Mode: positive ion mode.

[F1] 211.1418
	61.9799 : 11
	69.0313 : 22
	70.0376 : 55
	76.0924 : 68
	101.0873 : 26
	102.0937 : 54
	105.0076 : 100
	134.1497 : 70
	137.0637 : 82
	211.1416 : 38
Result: No annotation. Eluted at 6.7 min.

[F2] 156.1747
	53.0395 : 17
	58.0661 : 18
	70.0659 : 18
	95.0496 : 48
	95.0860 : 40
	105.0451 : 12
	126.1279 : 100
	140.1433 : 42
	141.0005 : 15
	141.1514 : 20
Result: Ion formula C10H22N+; adduct and structure open. (p = 0.98). Eluted at 6.7 min.
Fragment ions: 53.0395 C4H5+; 58.0661 C3H8N+ (C7H14 lost); 70.0659 C4H8N+ (C6H14 lost); 126.1279 C8H16N+ (C2H6 lost); 140.1433 C9H18N+ (CH4 lost)

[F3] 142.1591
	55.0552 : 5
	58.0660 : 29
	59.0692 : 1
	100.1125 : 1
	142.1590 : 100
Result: Ion formula C9H20N+; adduct and structure open. (p = 1.00). Eluted at 6.7 min.
Fragment ions: 55.0552 C4H7+ (C5H13N lost); 58.0660 C3H8N+ (C6H12 lost); 142.1590 C9H20N+ precursor
Candidates for C9H20N [M]+, with the chance of each: 1,1-dimethyl-2-propylpyrrolidin-1-ium, CCCC1CCC[N+]1(C)C (0.16); 1,1,2,2,3-pentamethylpyrrolidin-1-ium, CC1CC[N+](C)(C)C1(C)C (0.07); 1,1,3,5-tetramethylpiperidin-1-ium, CC1CC(C)C[N+](C)(C)C1 (0.07); none of these (0.70)

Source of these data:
Source given for the study: Water
Run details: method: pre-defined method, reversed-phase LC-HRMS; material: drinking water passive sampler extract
